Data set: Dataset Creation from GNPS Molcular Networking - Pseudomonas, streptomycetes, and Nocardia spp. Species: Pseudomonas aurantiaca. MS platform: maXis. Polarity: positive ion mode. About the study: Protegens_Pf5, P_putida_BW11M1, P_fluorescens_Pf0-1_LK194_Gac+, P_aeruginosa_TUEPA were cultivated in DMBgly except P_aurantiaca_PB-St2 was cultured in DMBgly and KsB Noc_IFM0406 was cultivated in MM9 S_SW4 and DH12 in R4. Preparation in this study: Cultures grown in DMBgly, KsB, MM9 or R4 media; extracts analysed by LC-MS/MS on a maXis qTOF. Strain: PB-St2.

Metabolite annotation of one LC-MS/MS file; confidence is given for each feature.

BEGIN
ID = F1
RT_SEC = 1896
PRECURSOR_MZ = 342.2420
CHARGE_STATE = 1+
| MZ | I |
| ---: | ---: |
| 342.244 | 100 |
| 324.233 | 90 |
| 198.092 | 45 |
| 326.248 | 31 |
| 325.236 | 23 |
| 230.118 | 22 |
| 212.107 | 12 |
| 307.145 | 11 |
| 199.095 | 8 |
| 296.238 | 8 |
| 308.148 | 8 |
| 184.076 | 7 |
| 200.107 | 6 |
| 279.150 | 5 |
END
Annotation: Ion C22H32NO2+, likely [M+H]+ of C22H31NO2; structure open. Confidence 0.83.
Peak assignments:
m/z 342.244 precursor
m/z 324.233 C22H30NO+ (H2O lost)
m/z 296.238 C21H30N+ (CH2O2 lost)
m/z 230.118 C14H16NO2+
m/z 212.107 C14H14NO+
m/z 200.107 C13H14NO+
m/z 198.092 C13H12NO+
m/z 184.076 C12H10NO+

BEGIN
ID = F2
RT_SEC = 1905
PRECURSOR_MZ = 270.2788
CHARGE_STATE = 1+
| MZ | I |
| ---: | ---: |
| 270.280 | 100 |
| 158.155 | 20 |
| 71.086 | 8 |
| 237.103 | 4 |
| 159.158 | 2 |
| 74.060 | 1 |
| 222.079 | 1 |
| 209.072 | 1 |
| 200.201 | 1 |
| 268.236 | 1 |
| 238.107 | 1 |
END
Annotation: Ion C17H36NO+, likely [M+H]+ of C17H35NO; structure open. Confidence 0.91.
Peak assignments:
m/z 270.280 precursor
m/z 200.201 C12H26NO+ (C5H10 lost)
m/z 158.155 C9H20NO+
m/z 74.060 C3H8NO+
m/z 71.086 C5H11+
Candidates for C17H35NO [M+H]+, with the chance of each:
N,N-bis(2-ethylhexyl)formamide, CCCCC(CC)CN(C=O)CC(CC)CCCC, p=14%
N,N-dioctylformamide, CCCCCCCCN(C=O)CCCCCCCC, p=6%
N-octylnonanamide, CCCCCCCCNC(=O)CCCCCCCC, p=4%
something else, p=76%

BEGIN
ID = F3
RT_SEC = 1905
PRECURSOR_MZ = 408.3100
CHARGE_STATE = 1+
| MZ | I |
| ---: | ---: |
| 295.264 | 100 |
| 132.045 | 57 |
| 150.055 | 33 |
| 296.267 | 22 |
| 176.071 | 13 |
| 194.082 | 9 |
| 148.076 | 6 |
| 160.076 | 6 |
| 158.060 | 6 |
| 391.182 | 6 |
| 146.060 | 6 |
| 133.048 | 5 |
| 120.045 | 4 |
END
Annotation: Ion C24H42NO4+, likely [M+H]+ of C24H41NO4; structure open. Confidence 0.98.
Peak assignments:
m/z 295.264 C19H35O2+
m/z 194.082 C10H12NO3+
m/z 176.071 C10H10NO2+
m/z 160.076 C10H10NO+
m/z 158.060 C10H8NO+
m/z 150.055 C8H8NO2+
m/z 148.076 C9H10NO+
m/z 146.060 C9H8NO+
m/z 132.045 C8H6NO+
m/z 120.045 C7H6NO+
Candidates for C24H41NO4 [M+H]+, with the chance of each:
CCCCCCCCCCCCCCOCC(O)CNc1ccccc1C(=O)O (in silico), p=16%
something else, p=84%

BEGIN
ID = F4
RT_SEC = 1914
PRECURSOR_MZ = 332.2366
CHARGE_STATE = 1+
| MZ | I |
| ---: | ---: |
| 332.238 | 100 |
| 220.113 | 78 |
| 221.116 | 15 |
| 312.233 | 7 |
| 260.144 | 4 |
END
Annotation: Ion C24H30N+, likely [M+H]+ of C24H29N; structure open. Confidence 0.97.
Peak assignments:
m/z 332.238 precursor
m/z 260.144 C19H18N+ (C5H12 lost)
m/z 220.113 C16H14N+
Candidates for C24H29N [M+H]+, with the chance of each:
N-[4-(2,4,4-trimethylpentan-2-yl)phenyl]naphthalen-1-amine, CC(C)(C)CC(C)(C)c1ccc(Nc2cccc3ccccc23)cc1, p=18%
something else, p=82%

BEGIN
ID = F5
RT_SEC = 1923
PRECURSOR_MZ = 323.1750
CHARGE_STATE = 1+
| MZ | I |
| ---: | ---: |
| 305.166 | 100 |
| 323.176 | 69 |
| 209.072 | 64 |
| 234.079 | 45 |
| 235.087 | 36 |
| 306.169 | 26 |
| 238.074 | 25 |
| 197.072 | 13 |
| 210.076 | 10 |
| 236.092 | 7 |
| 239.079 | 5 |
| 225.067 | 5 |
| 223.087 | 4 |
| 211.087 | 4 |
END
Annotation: Ion C20H23N2O2+, likely [M+H]+ of C20H22N2O2; structure open. Confidence 0.95.
Peak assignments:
m/z 323.176 precursor
m/z 305.166 C20H21N2O+ (H2O lost)
m/z 238.074 C14H10N2O2+•
m/z 235.087 C15H11N2O+ (C5H12O lost)
m/z 234.079 C15H10N2O+•
m/z 225.067 C13H9N2O2+ (C7H14 lost)
m/z 223.087 C14H11N2O+
m/z 211.087 C13H11N2O+
m/z 209.072 C13H9N2O+
m/z 197.072 C12H9N2O+

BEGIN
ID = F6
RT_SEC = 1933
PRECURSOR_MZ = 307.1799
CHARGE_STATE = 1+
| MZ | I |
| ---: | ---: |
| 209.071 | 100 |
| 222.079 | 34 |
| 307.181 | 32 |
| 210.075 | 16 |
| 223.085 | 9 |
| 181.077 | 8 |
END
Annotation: Tentative composition C20H23N2O+. Confidence 0.85.
Peak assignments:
m/z 307.181 precursor
m/z 222.079 C14H10N2O+•
m/z 209.071 C13H9N2O+ (C7H14 lost)
m/z 181.077 C12H9N2+

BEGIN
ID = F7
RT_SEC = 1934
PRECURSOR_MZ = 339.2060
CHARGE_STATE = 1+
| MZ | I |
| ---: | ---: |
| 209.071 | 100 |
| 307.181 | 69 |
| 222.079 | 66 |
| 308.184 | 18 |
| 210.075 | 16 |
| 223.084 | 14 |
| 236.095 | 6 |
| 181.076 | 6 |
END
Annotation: Ion C21H27N2O2+, likely [M+H]+ of C21H26N2O2; structure open. Confidence 0.91.
Peak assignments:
m/z 307.181 C20H23N2O+ (CH4O lost)
m/z 222.079 C14H10N2O+•
m/z 209.071 C13H9N2O+
m/z 181.076 C12H9N2+

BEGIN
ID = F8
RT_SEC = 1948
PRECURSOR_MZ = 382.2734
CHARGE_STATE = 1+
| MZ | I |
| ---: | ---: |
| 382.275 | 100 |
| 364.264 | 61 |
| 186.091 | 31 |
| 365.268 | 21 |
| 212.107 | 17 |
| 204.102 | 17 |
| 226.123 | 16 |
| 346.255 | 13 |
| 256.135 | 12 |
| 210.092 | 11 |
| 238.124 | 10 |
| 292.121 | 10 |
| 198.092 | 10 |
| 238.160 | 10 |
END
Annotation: Composition C25H36NO2+; not identified further. Confidence 0.97.
Peak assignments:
m/z 382.275 precursor
m/z 364.264 C25H34NO+ (H2O lost)
m/z 346.255 C25H32N+ (2 H2O lost)
m/z 256.135 C16H18NO2+
m/z 238.160 C17H20N+
m/z 238.124 C16H16NO+
m/z 226.123 C15H16NO+
m/z 212.107 C14H14NO+
m/z 210.092 C14H12NO+
m/z 204.102 C12H14NO2+
m/z 198.092 C13H12NO+
m/z 186.091 C12H12NO+

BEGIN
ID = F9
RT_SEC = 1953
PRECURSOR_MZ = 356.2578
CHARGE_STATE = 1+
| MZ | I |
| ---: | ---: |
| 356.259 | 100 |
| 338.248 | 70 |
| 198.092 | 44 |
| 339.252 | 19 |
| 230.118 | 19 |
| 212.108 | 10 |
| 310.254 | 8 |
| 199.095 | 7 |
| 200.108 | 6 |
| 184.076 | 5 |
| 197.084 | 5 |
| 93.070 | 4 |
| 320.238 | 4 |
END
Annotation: Ion C23H34NO2+, likely [M+H]+ of C23H33NO2; structure open. Confidence 0.83.
Peak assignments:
m/z 356.259 precursor
m/z 338.248 C23H32NO+ (H2O lost)
m/z 320.238 C23H30N+ (2 H2O lost)
m/z 310.254 C22H32N+ (CH2O2 lost)
m/z 230.118 C14H16NO2+
m/z 212.108 C14H14NO+
m/z 200.108 C13H14NO+
m/z 198.092 C13H12NO+
m/z 184.076 C12H10NO+
m/z 93.070 C7H9+

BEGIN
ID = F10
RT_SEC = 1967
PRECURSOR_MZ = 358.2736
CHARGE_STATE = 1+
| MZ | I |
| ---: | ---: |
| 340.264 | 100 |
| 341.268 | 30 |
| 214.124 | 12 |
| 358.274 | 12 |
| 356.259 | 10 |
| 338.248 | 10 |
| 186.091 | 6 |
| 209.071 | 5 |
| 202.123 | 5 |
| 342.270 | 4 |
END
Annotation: Tentative composition C23H36NO2+. Confidence 0.64.
Peak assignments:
m/z 358.274 precursor
m/z 340.264 C23H34NO+ (H2O lost)
m/z 214.124 C14H16NO+
m/z 202.123 C13H16NO+
m/z 186.091 C12H12NO+

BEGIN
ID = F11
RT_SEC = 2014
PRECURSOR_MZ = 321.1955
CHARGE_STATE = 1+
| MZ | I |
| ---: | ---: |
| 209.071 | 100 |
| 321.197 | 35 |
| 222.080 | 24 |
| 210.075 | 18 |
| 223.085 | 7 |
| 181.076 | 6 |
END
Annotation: Composition C21H25N2O+; not identified further. Confidence 0.98.
Peak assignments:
m/z 321.197 precursor
m/z 222.080 C14H10N2O+•
m/z 209.071 C13H9N2O+
m/z 181.076 C12H9N2+

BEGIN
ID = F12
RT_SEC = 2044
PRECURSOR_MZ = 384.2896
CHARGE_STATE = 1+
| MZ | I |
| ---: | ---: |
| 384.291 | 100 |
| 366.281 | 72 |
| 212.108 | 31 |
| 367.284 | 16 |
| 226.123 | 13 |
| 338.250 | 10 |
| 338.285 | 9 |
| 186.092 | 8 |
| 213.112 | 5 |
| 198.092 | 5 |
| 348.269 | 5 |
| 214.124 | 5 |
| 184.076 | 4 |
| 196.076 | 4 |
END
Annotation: Composition C25H38NO2+; not identified further. Confidence 0.94.
Peak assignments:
m/z 384.291 precursor
m/z 366.281 C25H36NO+ (H2O lost)
m/z 348.269 C25H34N+ (2 H2O lost)
m/z 338.285 C24H36N+ (CH2O2 lost)
m/z 338.250 C23H32NO+ (C2H6O lost)
m/z 226.123 C15H16NO+
m/z 214.124 C14H16NO+
m/z 212.108 C14H14NO+
m/z 198.092 C13H12NO+
m/z 196.076 C13H10NO+
m/z 186.092 C12H12NO+
m/z 184.076 C12H10NO+

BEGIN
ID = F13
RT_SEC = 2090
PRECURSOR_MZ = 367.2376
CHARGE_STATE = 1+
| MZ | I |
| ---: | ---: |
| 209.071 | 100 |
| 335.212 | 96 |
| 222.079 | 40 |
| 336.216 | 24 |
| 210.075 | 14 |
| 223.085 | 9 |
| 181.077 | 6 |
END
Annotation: Ion C23H31N2O2+, likely [M+H]+ of C23H30N2O2; structure open. Confidence 0.86.
Peak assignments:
m/z 335.212 C22H27N2O+ (CH4O lost)
m/z 222.079 C14H10N2O+•
m/z 209.071 C13H9N2O+
m/z 181.077 C12H9N2+

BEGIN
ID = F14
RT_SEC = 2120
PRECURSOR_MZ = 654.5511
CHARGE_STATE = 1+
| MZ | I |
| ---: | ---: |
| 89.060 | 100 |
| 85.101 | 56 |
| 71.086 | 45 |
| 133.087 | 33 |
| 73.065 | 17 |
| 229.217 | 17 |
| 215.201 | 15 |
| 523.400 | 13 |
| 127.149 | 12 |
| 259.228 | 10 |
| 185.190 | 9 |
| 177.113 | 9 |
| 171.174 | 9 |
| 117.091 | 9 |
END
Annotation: Ion C35H76NO9+, likely [M+NH4]+ of C35H72O9; structure open. Confidence 0.99.
Peak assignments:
m/z 259.228 C15H31O3+
m/z 229.217 C14H29O2+
m/z 215.201 C13H27O2+
m/z 185.190 C12H25O+
m/z 171.174 C11H23O+
m/z 127.149 C9H19+
m/z 117.091 C6H13O2+
m/z 85.101 C6H13+
m/z 73.065 C4H9O+
m/z 71.086 C5H11+
Candidates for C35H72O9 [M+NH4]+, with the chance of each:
CCCCCCCCCCOCCOCCOCCOCCOCCOCCOCCOCCOCCCCCCCCC (in silico), p=16%
something else, p=84%

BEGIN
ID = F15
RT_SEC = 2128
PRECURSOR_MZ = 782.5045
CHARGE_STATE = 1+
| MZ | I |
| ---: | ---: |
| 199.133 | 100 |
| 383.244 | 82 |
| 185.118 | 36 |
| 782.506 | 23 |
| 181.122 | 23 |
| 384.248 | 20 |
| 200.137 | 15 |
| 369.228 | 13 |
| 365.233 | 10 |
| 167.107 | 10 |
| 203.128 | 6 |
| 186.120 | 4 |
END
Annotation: Composition C42H72NO12+; not identified further. Confidence 1.00.
Peak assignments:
m/z 782.506 precursor
m/z 383.244 C21H35O6+
m/z 369.228 C20H33O6+
m/z 365.233 C21H33O5+
m/z 203.128 C10H19O4+
m/z 199.133 C11H19O3+
m/z 185.118 C10H17O3+
m/z 181.122 C11H17O2+
m/z 167.107 C10H15O2+

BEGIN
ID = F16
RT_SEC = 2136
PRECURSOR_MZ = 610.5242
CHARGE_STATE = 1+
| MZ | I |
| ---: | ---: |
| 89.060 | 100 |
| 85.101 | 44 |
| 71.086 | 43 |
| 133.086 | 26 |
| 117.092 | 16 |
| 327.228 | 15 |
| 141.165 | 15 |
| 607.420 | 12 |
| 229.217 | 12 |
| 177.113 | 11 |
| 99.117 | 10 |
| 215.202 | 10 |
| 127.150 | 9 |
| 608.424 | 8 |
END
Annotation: Ion C33H72NO8+, likely [M+NH4]+ of C33H68O8; structure open. Confidence 0.92.
Peak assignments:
m/z 229.217 C14H29O2+
m/z 215.202 C13H27O2+
m/z 141.165 C10H21+
m/z 117.092 C6H13O2+
m/z 99.117 C7H15+
m/z 85.101 C6H13+
m/z 71.086 C5H11+
Candidates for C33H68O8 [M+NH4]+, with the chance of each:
CCCCCCCCCCOCCOCCOCCOCCOCCOCCOCCOCCCCCCCCC (in silico), p=12%
something else, p=88%

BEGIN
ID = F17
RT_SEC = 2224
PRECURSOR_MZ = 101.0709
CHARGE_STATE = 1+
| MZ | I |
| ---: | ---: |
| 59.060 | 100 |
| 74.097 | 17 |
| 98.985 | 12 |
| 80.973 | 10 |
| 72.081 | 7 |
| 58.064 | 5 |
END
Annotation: Ion C4H9N2O+, likely [M+H]+ of C4H8N2O; structure open. Confidence 0.95.
Peak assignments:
m/z 59.060 C2H7N2+ (C2H2O lost)
m/z 58.064 C3H8N+ (HNCO lost)

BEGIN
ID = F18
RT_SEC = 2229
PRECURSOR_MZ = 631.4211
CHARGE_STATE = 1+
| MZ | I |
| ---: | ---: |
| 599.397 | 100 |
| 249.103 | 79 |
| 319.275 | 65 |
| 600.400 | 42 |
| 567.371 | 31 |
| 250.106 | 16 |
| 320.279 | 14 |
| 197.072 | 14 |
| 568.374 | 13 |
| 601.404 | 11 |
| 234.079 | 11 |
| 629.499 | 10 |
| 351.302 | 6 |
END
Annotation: Ion C38H55N4O4+, likely [M+H]+ of C38H54N4O4; structure open. Confidence 0.91.
Peak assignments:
m/z 599.397 C37H51N4O3+ (CH4O lost)
m/z 567.371 C36H47N4O2+ (C2H8O2 lost)
m/z 351.302 C21H39N2O2+
m/z 319.275 C20H35N2O+
m/z 249.103 C16H13N2O+
m/z 234.079 C15H10N2O+•
m/z 197.072 C12H9N2O+

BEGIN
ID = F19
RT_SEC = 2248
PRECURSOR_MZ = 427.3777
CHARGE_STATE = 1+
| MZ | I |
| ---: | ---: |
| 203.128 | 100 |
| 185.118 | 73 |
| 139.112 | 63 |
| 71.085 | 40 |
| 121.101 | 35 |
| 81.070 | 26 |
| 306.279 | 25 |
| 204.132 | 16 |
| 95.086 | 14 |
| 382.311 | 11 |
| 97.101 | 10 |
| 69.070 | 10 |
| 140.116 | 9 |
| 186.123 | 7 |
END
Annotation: Ion C26H51O4+, likely [M+H]+ of C26H50O4; structure open. Likely class: Fatty Acyls. Confidence 0.94.
Peak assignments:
m/z 203.128 C10H19O4+
m/z 185.118 C10H17O3+
m/z 139.112 C9H15O+
m/z 121.101 C9H13+
m/z 97.101 C7H13+
m/z 95.086 C7H11+
m/z 81.070 C6H9+
m/z 71.085 C5H11+
m/z 69.070 C5H9+
Candidates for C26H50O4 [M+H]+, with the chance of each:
bis (2ethylhexyl) sebacate, CCCCC(CC)COC(=O)CCCCCCCCC(=O)OCC(CC)CCCC, p=11%
Dioctyl sebacate, CCCCCCCCOC(=O)CCCCCCCCC(=O)OCCCCCCCC, p=8%
something else, p=81%

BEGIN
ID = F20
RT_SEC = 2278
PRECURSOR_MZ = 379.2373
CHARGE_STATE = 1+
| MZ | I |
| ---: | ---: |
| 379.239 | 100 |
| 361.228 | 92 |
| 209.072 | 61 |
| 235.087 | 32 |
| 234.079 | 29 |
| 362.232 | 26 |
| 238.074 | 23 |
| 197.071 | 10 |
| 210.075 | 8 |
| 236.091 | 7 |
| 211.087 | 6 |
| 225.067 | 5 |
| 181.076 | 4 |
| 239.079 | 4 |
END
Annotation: Ion C24H31N2O2+, likely [M+H]+ of C24H30N2O2; structure open. Confidence 0.84.
Peak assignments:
m/z 379.239 precursor
m/z 361.228 C24H29N2O+ (H2O lost)
m/z 238.074 C14H10N2O2+•
m/z 235.087 C15H11N2O+
m/z 234.079 C15H10N2O+•
m/z 225.067 C13H9N2O2+
m/z 211.087 C13H11N2O+
m/z 209.072 C13H9N2O+
m/z 197.071 C12H9N2O+
m/z 181.076 C12H9N2+
